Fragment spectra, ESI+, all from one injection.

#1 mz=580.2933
580.298 100 C26H46NO13+ (precursor)
133.086 68 C6H13O3+
193.050 63 C10H9O4+
563.271 57 C26H43O13+ (NH3 lost)
177.111 42 C8H17O4+
577.368 33
89.060 30 C4H9O2+
571.329 28
237.075 24 C12H13O5+
577.867 24
569.360 24
571.833 15
569.860 14
568.852 12
221.139 11 C10H21O5+
238.082 9
178.116 9
405.751 9
564.263 8 C25H42NO13+ (CH4 lost)
353.225 8
578.371 8
572.839 8
326.139 8
265.159 7 C19H21O+
194.059 7 C13H8NO+
572.332 7
281.101 6 C14H17O6+
578.275 6
375.729 6
546.285 6
578.320 5
217.108 5 C10H17O5+
125.085 5
Assignment: C26H46NO13+; most likely C26H42O13 as [M+NH4]+. No structure assigned. Class: Benzene and substituted derivatives. (p = 0.96). Retention 3.6 min.
Chance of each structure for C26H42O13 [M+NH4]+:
  O=C(O)c1ccccc1C(=O)OCCOCCOCCOCCOCCOCCOCCOCCOCCO (in silico) 0.09
  O=C(OCCOCCOCCOCCO)c1ccccc1C(=O)OCCOCCOCCOCCOCCO (in silico) 0.04
  none of these 0.87

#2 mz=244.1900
226.180 100 C13H24NO2+ (H2O lost)
180.176 13 C12H22N+ (CH2O2 + H2O lost)
227.184 12
208.170 10 C13H22NO+ (2 H2O lost)
198.189 9
107.087 7 C8H11+ (C5H15NO3 lost)
244.190 6 C13H26NO3+ (precursor)
211.129 6
109.101 5 C8H13+ (C5H13NO3 lost)
163.149 3
181.157 3
Assignment: C13H26NO3+; most likely C13H25NO3 as [M+H]+. No structure assigned. (p = 0.97). Retention 4.1 min.

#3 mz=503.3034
503.309 100 C22H47O12+ (precursor)
133.087 58 C6H13O3+
177.113 35 C8H17O4+
89.061 24 C4H9O2+
221.137 15 C10H21O5+
459.274 8
309.197 5
353.225 5
117.092 5 C6H13O2+
415.249 4
178.112 4
265.164 4 C12H25O6+
310.190 4
87.044 3 C4H7O2+
327.204 3 C14H31O8+ (C8H16O4 lost)
487.283 3
134.089 3
239.156 3
462.240 3
371.222 3
385.212 3
161.116 3
473.228 3
177.083 2
264.175 2
253.168 2
176.097 2
250.163 2
222.143 2
259.091 2
261.074 2
438.123 2
296.210 2
366.922 2
249.140 2
293.118 2
Assignment: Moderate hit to undecaethylene glycol, OCCOCCOCCOCCOCCOCCOCCOCCOCCOCCOCCO; C22H46O12 as [M+H]+. The formula is firmer than the structure. Belongs to Organooxygen compounds. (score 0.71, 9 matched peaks). Retention 2.8 min.

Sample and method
Species: Homo sapiens
MS platform: maXis
Preparation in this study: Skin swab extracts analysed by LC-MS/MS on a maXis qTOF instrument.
Material: skin swab extract
Dataset: skin swabs
